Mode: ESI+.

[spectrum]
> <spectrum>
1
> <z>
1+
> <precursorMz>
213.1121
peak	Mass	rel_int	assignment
1	83.0861	8	C6H11+
2	93.0704	5	C7H9+
3	97.0653	4
4	107.0860	4
5	111.0808	50	C7H11O+
6	121.1014	4
7	135.0806	12	C9H11O+
8	137.0962	6	C9H13O+
9	139.0754	100	C8H11O2+
10	143.0340	4	C6H7O4+
11	157.0496	7	C7H9O4+
12	163.0754	5	C10H11O2+
13	199.0965	16	C10H15O4+
14	213.1121	15	precursor
Assignment: Ion formula C11H17O4+; adduct and structure open. Confidence 0.99. Elutes at 6.7 min.

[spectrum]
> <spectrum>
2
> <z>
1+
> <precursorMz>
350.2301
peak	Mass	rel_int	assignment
1	194.1152	21	C9H17NNaO2+
2	208.1317	1	C10H19NNaO2+
3	236.1256	1
4	274.1779	23	C15H25NNaO2+
5	332.2204	1	C18H31NNaO3+
6	350.2303	100	precursor
Assignment: Ion formula C18H33NNaO4+; adduct and structure open. Confidence 0.98. Elutes at 6.6 min.

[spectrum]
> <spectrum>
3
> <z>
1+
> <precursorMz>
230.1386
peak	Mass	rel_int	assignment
1	83.0861	8	C6H11+
2	111.0808	28	C7H11O+
3	135.0806	9	C9H11O+
4	139.0754	74	C8H11O2+
5	149.1324	8
6	157.0494	7	C7H9O4+
7	163.0754	6	C10H11O2+
8	166.1591	8
9	181.0856	3
10	195.1016	4
11	195.1381	4
12	199.0965	26	C10H15O4+
13	212.1646	30
14	213.1122	100	C11H17O4+
Assignment: Ion C11H20NO4+, likely [M+NH4]+ of C11H16O4; structure open. Confidence 0.97. Elutes at 6.6 min.

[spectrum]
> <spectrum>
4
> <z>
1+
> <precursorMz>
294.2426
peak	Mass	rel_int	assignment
1	79.0549	28	C6H7+
2	81.0705	47	C6H9+
3	93.0704	41	C7H9+
4	95.0861	37	C7H11+
5	107.0859	52	C8H11+
6	109.1015	24	C8H13+
7	121.1014	33	C9H13+
8	135.1169	30	C10H15+
9	147.1167	26	C11H15+
10	151.1118	27	C10H15O+
11	161.1326	30	C12H17+
12	170.1176	61	C9H16NO2+
13	259.2060	29	C18H27O+
14	277.2162	100	C18H29O2+
Assignment: Ion formula C18H32NO2+; adduct and structure open. Confidence 0.93. Elutes at 6.6 min.

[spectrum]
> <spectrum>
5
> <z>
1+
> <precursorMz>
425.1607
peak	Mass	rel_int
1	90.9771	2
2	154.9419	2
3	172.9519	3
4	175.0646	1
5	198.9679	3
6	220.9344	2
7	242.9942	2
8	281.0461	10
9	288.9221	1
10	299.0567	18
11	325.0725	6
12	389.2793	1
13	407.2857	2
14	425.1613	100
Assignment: No confident match or formula. Elutes at 6.6 min.

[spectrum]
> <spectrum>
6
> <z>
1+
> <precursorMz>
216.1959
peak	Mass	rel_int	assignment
1	81.0705	33	C6H9+
2	83.0862	45	C6H11+
3	93.0704	14	C7H9+
4	95.0860	23	C7H11+
5	97.0653	19	C6H9O+
6	97.1017	37	C7H13+
7	107.0859	36	C8H11+
8	109.1014	11	C8H13+
9	111.0807	17	C7H11O+
10	121.1014	29	C9H13+
11	125.0962	17
12	163.1481	100	C12H19+
13	181.1587	50	C12H21O+
14	198.1854	22	C12H24NO+
Assignment: Ion formula C12H26NO2+; adduct and structure open. Confidence 1.00. Elutes at 6.7 min.

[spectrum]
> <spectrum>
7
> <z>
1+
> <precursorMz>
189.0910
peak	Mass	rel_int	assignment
1	88.9532	3
2	119.0859	3
3	128.0623	3
4	129.0701	64	C10H9+
5	143.0854	2
6	147.0805	100	C10H11O+
7	171.0802	4
8	171.1165	2
9	189.0909	49	precursor
Assignment: Ion formula C12H13O2+; adduct and structure open. Confidence 1.00. Elutes at 6.6 min.

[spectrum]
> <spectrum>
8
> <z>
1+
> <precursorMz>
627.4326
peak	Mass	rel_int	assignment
1	100.1125	21	C6H14N+
2	111.0443	8	C6H7O2+
3	128.0708	10	C6H10NO2+
4	182.1541	26	C11H20NO+
5	209.1649	12	C12H21N2O+
6	210.1489	100	C12H20NO2+
7	228.1594	12	C12H22NO3+
8	242.1751	17	C13H24NO3+
9	259.2017	11	C13H27N2O3+
10	337.2120	16	C18H29N2O4+
11	369.2384	17	C19H33N2O5+
12	468.3437	6	C25H46N3O5+
13	595.4066	10	C31H55N4O7+
14	627.4327	34	precursor
Assignment: Ion C32H59N4O8+, likely [M+H]+ of C32H58N4O8; structure open. Likely class: Fatty Acyls. Confidence 0.99. Elutes at 6.7 min.

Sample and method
Source given for the study: environmental samples
Mass spectrometer: Q Exactive
Preparation in this study: XAD resin in situ extraction of marine sediment; methanol elution; LC-MS/MS on Q Exactive.
Run details: material: marine sediment; extract: XAD resin in situ extraction
Dataset: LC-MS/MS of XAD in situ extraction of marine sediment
